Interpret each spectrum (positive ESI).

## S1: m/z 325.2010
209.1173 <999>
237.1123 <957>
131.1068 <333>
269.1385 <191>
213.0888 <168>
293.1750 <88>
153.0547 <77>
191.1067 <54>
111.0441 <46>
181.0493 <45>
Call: Ion C18H29O5+, likely [M+H]+ of C18H28O5; structure open. Confidence 0.90. RT 611 s.
Annotated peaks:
  111.0441 C6H7O2+
  131.1068 C7H15O2+
  153.0547 C8H9O3+
  181.0493 C9H9O4+
  191.1067 C12H15O2+
  209.1173 C12H17O3+
  237.1123 C13H17O4+ loss of C5H12O
  269.1385 C14H21O5+ loss of C4H8
  293.1750 C17H25O4+ loss of CH4O

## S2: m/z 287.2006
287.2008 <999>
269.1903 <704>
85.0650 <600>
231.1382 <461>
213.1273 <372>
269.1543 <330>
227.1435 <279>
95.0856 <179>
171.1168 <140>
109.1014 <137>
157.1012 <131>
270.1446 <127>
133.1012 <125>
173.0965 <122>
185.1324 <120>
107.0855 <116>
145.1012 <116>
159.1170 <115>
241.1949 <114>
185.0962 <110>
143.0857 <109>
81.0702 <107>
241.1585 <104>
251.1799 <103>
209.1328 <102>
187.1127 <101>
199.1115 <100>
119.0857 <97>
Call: The ion is C19H27O2+. Confidence 1.00. RT 616 s.
Annotated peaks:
  81.0702 C6H9+
  85.0650 C5H9O+
  95.0856 C7H11+
  107.0855 C8H11+
  109.1014 C8H13+
  119.0857 C9H11+
  133.1012 C10H13+
  143.0857 C11H11+
  145.1012 C11H13+
  157.1012 C12H13+
  159.1170 C12H15+
  171.1168 C13H15+
  173.0965 C12H13O+
  185.0962 C13H13O+
  185.1324 C14H17+
  187.1127 C13H15O+
  199.1115 C14H15O+ loss of C5H12O
  209.1328 C16H17+ loss of C3H10O2
  213.1273 C15H17O+ loss of C4H10O
  227.1435 C16H19O+ loss of C3H8O
  231.1382 C15H19O2+ loss of C4H8
  241.1585 C17H21O+ loss of C2H6O
  241.1949 C18H25+ loss of CH2O2
  251.1799 C19H23+ loss of 2 H2O
  269.1903 C19H25O+ loss of H2O
  287.2008 C19H27O2+ (precursor)

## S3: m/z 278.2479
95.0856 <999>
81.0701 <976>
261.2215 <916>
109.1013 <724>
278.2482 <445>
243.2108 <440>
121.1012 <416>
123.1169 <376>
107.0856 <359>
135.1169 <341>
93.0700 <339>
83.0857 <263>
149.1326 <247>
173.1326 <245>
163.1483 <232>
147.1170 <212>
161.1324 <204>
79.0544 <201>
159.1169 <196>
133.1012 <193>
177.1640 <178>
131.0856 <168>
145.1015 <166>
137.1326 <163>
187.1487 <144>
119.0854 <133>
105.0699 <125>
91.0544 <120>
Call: The ion is C18H32NO+. Confidence 0.96. RT 619 s.
Annotated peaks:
  79.0544 C6H7+
  81.0701 C6H9+
  83.0857 C6H11+
  91.0544 C7H7+
  93.0700 C7H9+
  95.0856 C7H11+
  105.0699 C8H9+
  107.0856 C8H11+
  109.1013 C8H13+
  119.0854 C9H11+
  121.1012 C9H13+
  123.1169 C9H15+
  131.0856 C10H11+
  133.1012 C10H13+
  135.1169 C10H15+
  137.1326 C10H17+
  145.1015 C11H13+
  147.1170 C11H15+
  149.1326 C11H17+
  161.1324 C12H17+
  163.1483 C12H19+
  177.1640 C13H21+
  243.2108 C18H27+ loss of H2O + NH3
  261.2215 C18H29O+ loss of NH3
  278.2482 C18H32NO+ (precursor)

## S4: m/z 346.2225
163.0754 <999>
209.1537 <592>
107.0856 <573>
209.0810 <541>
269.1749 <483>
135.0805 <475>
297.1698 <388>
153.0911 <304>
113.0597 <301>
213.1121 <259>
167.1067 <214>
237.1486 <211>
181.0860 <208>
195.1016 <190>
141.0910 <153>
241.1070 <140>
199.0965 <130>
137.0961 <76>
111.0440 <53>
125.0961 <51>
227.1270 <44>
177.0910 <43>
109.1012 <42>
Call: Ion C17H32NO6+, likely [M+NH4]+ of C17H28O6; structure open. Confidence 0.99. RT 620 s.
Annotated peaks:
  107.0856 C8H11+
  109.1012 C8H13+
  111.0440 C6H7O2+
  113.0597 C6H9O2+
  125.0961 C8H13O+
  135.0805 C9H11O+
  137.0961 C9H13O+
  141.0910 C8H13O2+
  153.0911 C9H13O2+
  163.0754 C10H11O2+
  167.1067 C10H15O2+
  177.0910 C11H13O2+
  181.0860 C10H13O3+
  199.0965 C10H15O4+
  209.1537 C13H21O2+
  213.1121 C11H17O4+
  227.1270 C12H19O4+
  237.1486 C14H21O3+
  269.1749 C15H25O4+ loss of C2H7NO2
  297.1698 C16H25O5+ loss of CH7NO

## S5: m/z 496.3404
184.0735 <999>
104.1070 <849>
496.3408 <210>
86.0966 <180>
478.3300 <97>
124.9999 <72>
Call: [M+H]+ of LPC 16:0, C24H50NO7P (rule-based lipid annotation). RT 620 s.
Annotated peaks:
  86.0966 C5H12N+
  104.1070 C5H14NO+
  124.9999 C2H6O4P+
  184.0735 C5H15NO4P+
  478.3300 C24H49NO6P+ loss of H2O
  496.3408 C24H51NO7P+ (precursor)

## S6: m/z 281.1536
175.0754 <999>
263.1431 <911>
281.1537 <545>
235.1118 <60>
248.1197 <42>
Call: Ion C19H21O2+, likely [M+H]+ of C19H20O2; structure open. Confidence 0.84. RT 622 s.
Annotated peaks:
  175.0754 C11H11O2+
  235.1118 C17H15O+ loss of C2H6O
  263.1431 C19H19O+ loss of H2O
  281.1537 C19H21O2+ (precursor)

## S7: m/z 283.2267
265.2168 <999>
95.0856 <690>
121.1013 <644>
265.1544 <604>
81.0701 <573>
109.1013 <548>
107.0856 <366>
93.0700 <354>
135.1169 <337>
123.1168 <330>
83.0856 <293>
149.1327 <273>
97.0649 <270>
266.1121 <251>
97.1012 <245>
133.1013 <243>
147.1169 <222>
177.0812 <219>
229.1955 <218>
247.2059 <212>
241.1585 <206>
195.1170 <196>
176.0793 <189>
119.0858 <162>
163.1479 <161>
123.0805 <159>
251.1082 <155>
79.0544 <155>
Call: The ion is C17H31O3+. Confidence 0.99. RT 623 s.
Annotated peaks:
  79.0544 C6H7+
  81.0701 C6H9+
  83.0856 C6H11+
  93.0700 C7H9+
  95.0856 C7H11+
  97.0649 C6H9O+
  97.1012 C7H13+
  107.0856 C8H11+
  109.1013 C8H13+
  119.0858 C9H11+
  121.1013 C9H13+
  123.0805 C8H11O+
  123.1168 C9H15+
  133.1013 C10H13+
  135.1169 C10H15+
  147.1169 C11H15+
  149.1327 C11H17+
  163.1479 C12H19+
  229.1955 C17H25+ loss of 3 H2O
  247.2059 C17H27O+ loss of 2 H2O
  265.2168 C17H29O2+ loss of H2O

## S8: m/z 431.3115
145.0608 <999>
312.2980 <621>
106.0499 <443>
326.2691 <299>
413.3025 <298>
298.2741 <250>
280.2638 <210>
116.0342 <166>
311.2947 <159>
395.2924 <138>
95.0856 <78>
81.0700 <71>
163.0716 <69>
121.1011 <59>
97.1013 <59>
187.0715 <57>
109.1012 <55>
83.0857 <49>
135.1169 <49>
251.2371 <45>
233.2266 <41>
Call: Ion C22H43N2O6+, likely [M+H]+ of C22H42N2O6; structure open. Class: Carboxylic acids and derivatives. Confidence 1.00. RT 624 s.
Annotated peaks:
  81.0700 C6H9+
  83.0857 C6H11+
  95.0856 C7H11+
  97.1013 C7H13+
  106.0499 C3H8NO3+
  109.1012 C8H13+
  116.0342 C4H6NO3+
  121.1011 C9H13+
  135.1169 C10H15+
  145.0608 C5H9N2O3+
  163.0716 C5H11N2O4+
  187.0715 C7H11N2O4+
  233.2266 C17H29+
  251.2371 C17H31O+
  280.2638 C18H34NO+
  298.2741 C18H36NO2+
  311.2947 C20H39O2+
  326.2691 C19H36NO3+
Possible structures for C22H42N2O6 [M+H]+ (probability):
  N-3-hydroxy-13-methyl-hexadecanoyl glycyl-serine, CC(C)CCCCCCCCCCCC(O)CC(=O)NCC(=O)NC(CO)C(=O)O, p=0.12
  CCCCCCCCCCCCCCC(O)CC(=O)NCC(=O)NC(CO)C(=O)O (in silico), p=0.05
  not listed, p=0.83

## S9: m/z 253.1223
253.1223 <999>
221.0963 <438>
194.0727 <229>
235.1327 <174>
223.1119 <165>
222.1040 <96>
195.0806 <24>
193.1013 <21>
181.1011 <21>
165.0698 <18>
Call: The ion is C17H17O2+. Confidence 0.99. RT 624 s.
Annotated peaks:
  165.0698 C13H9+ loss of C4H8O2
  181.1011 C14H13+ loss of C3H4O2
  193.1013 C15H13+ loss of C2H4O2
  194.0727 C14H10O+•
  195.0806 C14H11O+ loss of C3H6O
  221.0963 C16H13O+ loss of CH4O
  222.1040 C16H14O+•
  223.1119 C16H15O+ loss of CH2O
  253.1223 C17H17O2+ (precursor)

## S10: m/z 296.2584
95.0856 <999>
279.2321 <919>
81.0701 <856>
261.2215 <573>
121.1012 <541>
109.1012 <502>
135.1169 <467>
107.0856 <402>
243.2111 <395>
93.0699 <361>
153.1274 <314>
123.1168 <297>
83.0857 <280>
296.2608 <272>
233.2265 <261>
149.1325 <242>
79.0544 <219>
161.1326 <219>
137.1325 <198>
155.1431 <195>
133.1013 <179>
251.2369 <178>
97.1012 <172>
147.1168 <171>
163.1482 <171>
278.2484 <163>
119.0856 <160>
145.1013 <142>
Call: The ion is C18H34NO2+. Confidence 1.00. RT 624 s.
Annotated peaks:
  79.0544 C6H7+
  81.0701 C6H9+
  83.0857 C6H11+
  93.0699 C7H9+
  95.0856 C7H11+
  97.1012 C7H13+
  107.0856 C8H11+
  109.1012 C8H13+
  119.0856 C9H11+
  121.1012 C9H13+
  123.1168 C9H15+
  133.1013 C10H13+
  135.1169 C10H15+
  137.1325 C10H17+
  145.1013 C11H13+
  147.1168 C11H15+
  149.1325 C11H17+
  153.1274 C10H17O+
  155.1431 C10H19O+
  161.1326 C12H17+
  163.1482 C12H19+
  233.2265 C17H29+ loss of CH5NO2
  243.2111 C18H27+ loss of 2 H2O + NH3
  251.2369 C17H31O+ loss of CH3NO
  261.2215 C18H29O+ loss of H2O + NH3
  278.2484 C18H32NO+ loss of H2O
  279.2321 C18H31O2+ loss of NH3
  296.2608 C18H34NO2+ (precursor)

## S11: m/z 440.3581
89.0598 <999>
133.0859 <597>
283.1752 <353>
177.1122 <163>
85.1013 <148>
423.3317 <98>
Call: Ion C22H50NO7+, likely [M+NH4]+ of C22H46O7; structure open. Confidence 0.99. RT 625 s.
Annotated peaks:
  85.1013 C6H13+
  89.0598 C4H9O2+
  133.0859 C6H13O3+
  177.1122 C8H17O4+
  283.1752 C12H27O7+
  423.3317 C22H47O7+ loss of NH3
Possible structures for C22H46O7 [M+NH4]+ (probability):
  CCCCCCCCCCOCCOCCOCCOCCOCCOCCO, p=0.45
  CC(C)CCCCCCCOCCOCCOCCOCCOCCOCCO, p=0.06
  not listed, p=0.49

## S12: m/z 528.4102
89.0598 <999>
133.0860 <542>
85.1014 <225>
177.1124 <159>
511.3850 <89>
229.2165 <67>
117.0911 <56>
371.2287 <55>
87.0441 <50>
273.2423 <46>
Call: Ion C26H58NO9+, likely [M+NH4]+ of C26H54O9; structure open. Confidence 1.00. RT 625 s.
Annotated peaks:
  85.1014 C6H13+
  87.0441 C4H7O2+
  89.0598 C4H9O2+
  117.0911 C6H13O2+
  133.0860 C6H13O3+
  177.1124 C8H17O4+
  229.2165 C14H29O2+
  273.2423 C16H33O3+
  371.2287 C16H35O9+
  511.3850 C26H55O9+ loss of NH3
Possible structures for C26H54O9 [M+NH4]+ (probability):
  CCCCCCCCCCOCCOCCOCCOCCOCCOCCOCCOCCO, p=0.46
  CC(C)CCCCCCCOCCOCCOCCOCCOCCOCCOCCOCCO, p=0.05
  not listed, p=0.49

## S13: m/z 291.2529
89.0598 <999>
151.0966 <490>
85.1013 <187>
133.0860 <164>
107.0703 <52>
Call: The ion is C16H35O4+. Confidence 1.00. RT 626 s.
Annotated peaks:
  85.1013 C6H13+
  107.0703 C4H11O3+
  151.0966 C6H15O4+

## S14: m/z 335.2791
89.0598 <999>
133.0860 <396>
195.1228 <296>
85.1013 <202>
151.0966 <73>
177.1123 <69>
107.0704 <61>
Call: The ion is C18H39O5+. Confidence 1.00. RT 627 s.
Annotated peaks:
  85.1013 C6H13+
  107.0704 C4H11O3+
  151.0966 C6H15O4+
  195.1228 C8H19O5+

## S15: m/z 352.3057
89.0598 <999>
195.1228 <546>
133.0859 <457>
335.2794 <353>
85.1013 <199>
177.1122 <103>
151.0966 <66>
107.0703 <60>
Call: Ion C18H42NO5+, likely [M+NH4]+ of C18H38O5; structure open. Confidence 0.99. RT 627 s.
Annotated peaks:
  85.1013 C6H13+
  107.0703 C4H11O3+
  151.0966 C6H15O4+
  195.1228 C8H19O5+
  335.2794 C18H39O5+ loss of NH3
Possible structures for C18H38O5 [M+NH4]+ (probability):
  2-[2-[2-(2-decoxyethoxy)ethoxy]ethoxy]ethanol, CCCCCCCCCCOCCOCCOCCOCCO, p=0.37
  2-[2-[2-[2-(8-methylnonoxy)ethoxy]ethoxy]ethoxy]ethanol, CC(C)CCCCCCCOCCOCCOCCOCCO, p=0.05
  not listed, p=0.58

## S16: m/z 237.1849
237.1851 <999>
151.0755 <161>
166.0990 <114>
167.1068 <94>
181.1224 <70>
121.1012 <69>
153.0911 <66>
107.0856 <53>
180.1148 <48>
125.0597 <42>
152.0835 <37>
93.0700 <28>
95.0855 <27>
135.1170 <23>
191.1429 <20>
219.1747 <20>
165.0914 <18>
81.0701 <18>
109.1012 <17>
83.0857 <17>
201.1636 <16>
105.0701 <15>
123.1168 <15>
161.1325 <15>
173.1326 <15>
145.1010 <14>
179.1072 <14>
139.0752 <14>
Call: The ion is C15H25O2+. Confidence 1.00. RT 630 s.
Annotated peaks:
  81.0701 C6H9+
  83.0857 C6H11+
  93.0700 C7H9+
  95.0855 C7H11+
  105.0701 C8H9+
  107.0856 C8H11+
  109.1012 C8H13+
  121.1012 C9H13+
  123.1168 C9H15+
  125.0597 C7H9O2+
  135.1170 C10H15+
  139.0752 C8H11O2+ loss of C7H14
  151.0755 C9H11O2+ loss of C6H14
  152.0835 C9H12O2+•
  153.0911 C9H13O2+ loss of C6H12
  161.1325 C12H17+ loss of C3H8O2
  165.0914 C10H13O2+ loss of C5H12
  166.0990 C10H14O2+•
  167.1068 C10H15O2+ loss of C5H10
  173.1326 C13H17+ loss of C2H8O2
  179.1072 C11H15O2+ loss of C4H10
  180.1148 C11H16O2+•
  181.1224 C11H17O2+ loss of C4H8
  191.1429 C13H19O+ loss of C2H6O
  201.1636 C15H21+ loss of 2 H2O
  219.1747 C15H23O+ loss of H2O
  237.1851 C15H25O2+ (precursor)

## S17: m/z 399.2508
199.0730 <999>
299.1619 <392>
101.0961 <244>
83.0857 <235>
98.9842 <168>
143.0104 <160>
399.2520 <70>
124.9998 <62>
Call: [M+H]+ of Tri(butoxyethyl)phosphate (C18H39O7P); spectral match. CCCCOCCOP(=O)(OCCOCCCC)OCCOCCCC. RT 631 s.
Annotated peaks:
  83.0857 C6H11+
  98.9842 H4O4P+
  101.0961 C6H13O+ (piece *CCOCCCC)
  124.9998 C2H6O4P+
  143.0104 C2H8O5P+
  199.0730 C6H16O5P+
  299.1619 C12H28O6P+ (piece *OP(=O)(OCCOCCCC)OCCOCCCC)
  399.2520 C18H40O7P+ (precursor)

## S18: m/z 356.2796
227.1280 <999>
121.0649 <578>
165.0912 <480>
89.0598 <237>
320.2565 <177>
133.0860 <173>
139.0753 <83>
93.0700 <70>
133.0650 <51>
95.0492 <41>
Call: Ion C20H38NO4+, likely [M+NH4]+ of C20H34O4; structure open. Confidence 0.96. RT 632 s.
Annotated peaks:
  93.0700 C7H9+
  95.0492 C6H7O+
  121.0649 C8H9O+
  133.0650 C9H9O+
  139.0753 C8H11O2+
  165.0912 C10H13O2+
  227.1280 C12H19O4+
Possible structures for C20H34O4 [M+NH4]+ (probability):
  CC(C)(C)CC(C)(C)c1ccc(OCCOCCOCCO)cc1, p=0.49
  not listed, p=0.51

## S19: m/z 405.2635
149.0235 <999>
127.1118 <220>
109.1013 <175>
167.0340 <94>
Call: Ion C24H37O5+, likely [M+H]+ of C24H36O5; structure open. Class: Benzene and substituted derivatives. Confidence 0.98. RT 632 s.
Annotated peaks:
  109.1013 C8H13+
  127.1118 C8H15O+
  149.0235 C8H5O3+
  167.0340 C8H7O4+
Possible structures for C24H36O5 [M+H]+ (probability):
  2-O-octanoyl 1-O-octyl benzene-1,2-dicarboxylate, CCCCCCCCOC(=O)c1ccccc1C(=O)OC(=O)CCCCCCC, p=0.07
  CCCCC(CC)COC(=O)c1ccccc1C(=O)OCC(CC)CCC(C)=O (in silico), p=0.05
  CCCCCCCCOC(=O)c1ccccc1C(=O)OCCCCCCCC=O (in silico), p=0.03
  not listed, p=0.85

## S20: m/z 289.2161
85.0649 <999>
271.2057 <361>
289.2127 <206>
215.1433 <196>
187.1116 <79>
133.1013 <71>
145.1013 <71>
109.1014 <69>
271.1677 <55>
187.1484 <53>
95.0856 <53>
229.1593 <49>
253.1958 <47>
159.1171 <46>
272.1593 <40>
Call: The ion is C19H29O2+. Confidence 1.00. RT 633 s.
Annotated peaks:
  85.0649 C5H9O+
  95.0856 C7H11+
  109.1014 C8H13+
  133.1013 C10H13+
  145.1013 C11H13+
  159.1171 C12H15+
  187.1116 C13H15O+
  187.1484 C14H19+
  215.1433 C15H19O+ loss of C4H10O
  229.1593 C16H21O+ loss of C3H8O
  253.1958 C19H25+ loss of 2 H2O
  271.2057 C19H27O+ loss of H2O

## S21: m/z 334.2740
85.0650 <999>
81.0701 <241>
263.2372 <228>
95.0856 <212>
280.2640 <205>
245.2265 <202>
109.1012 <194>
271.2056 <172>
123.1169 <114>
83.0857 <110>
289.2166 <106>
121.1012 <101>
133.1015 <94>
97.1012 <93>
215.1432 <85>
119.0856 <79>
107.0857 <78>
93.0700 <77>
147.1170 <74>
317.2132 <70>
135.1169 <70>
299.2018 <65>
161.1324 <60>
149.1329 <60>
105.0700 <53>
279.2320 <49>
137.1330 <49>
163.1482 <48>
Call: Tentative composition C21H36NO2+. Confidence 0.82. RT 633 s.
Annotated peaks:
  81.0701 C6H9+
  83.0857 C6H11+
  85.0650 C5H9O+
  93.0700 C7H9+
  95.0856 C7H11+
  97.1012 C7H13+
  105.0700 C8H9+
  107.0857 C8H11+
  109.1012 C8H13+
  119.0856 C9H11+
  121.1012 C9H13+
  123.1169 C9H15+
  133.1015 C10H13+
  135.1169 C10H15+
  137.1330 C10H17+
  147.1170 C11H15+
  149.1329 C11H17+
  161.1324 C12H17+
  163.1482 C12H19+
  245.2265 C18H29+ loss of C3H7NO2
  263.2372 C18H31O+ loss of C3H5NO
  271.2056 C19H27O+ loss of C2H9NO
  279.2320 C18H31O2+ loss of C3H5N
  280.2640 C18H34NO+ loss of C3H2O
  289.2166 C19H29O2+ loss of C2H7N

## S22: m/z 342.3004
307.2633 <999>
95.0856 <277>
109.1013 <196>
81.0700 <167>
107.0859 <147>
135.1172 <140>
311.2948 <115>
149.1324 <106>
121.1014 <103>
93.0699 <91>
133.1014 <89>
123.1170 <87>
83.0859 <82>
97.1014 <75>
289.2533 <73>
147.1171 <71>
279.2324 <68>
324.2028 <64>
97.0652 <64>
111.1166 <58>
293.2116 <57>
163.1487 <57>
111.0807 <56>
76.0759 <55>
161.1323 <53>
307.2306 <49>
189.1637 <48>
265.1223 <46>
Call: The ion is C20H40NO3+. Confidence 0.99. RT 636 s.
Annotated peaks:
  81.0700 C6H9+
  83.0859 C6H11+
  93.0699 C7H9+
  95.0856 C7H11+
  97.0652 C6H9O+
  97.1014 C7H13+
  107.0859 C8H11+
  109.1013 C8H13+
  111.0807 C7H11O+
  111.1166 C8H15+
  121.1014 C9H13+
  123.1170 C9H15+
  133.1014 C10H13+
  135.1172 C10H15+
  147.1171 C11H15+
  149.1324 C11H17+
  161.1323 C12H17+
  163.1487 C12H19+
  279.2324 C18H31O2+ loss of C2H9NO
  289.2533 C20H33O+ loss of 2 H2O + NH3
  307.2633 C20H35O2+ loss of H2O + NH3

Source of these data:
Source given for the study: environmental samples
MS platform: Q Exactive
Study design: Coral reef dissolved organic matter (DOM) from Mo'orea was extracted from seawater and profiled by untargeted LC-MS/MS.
Setting: coral reef, Mo'orea
Method: Q Exactive LC-MS/MS, PPL extract
Material: seawater DOM (PPL extract)
Study: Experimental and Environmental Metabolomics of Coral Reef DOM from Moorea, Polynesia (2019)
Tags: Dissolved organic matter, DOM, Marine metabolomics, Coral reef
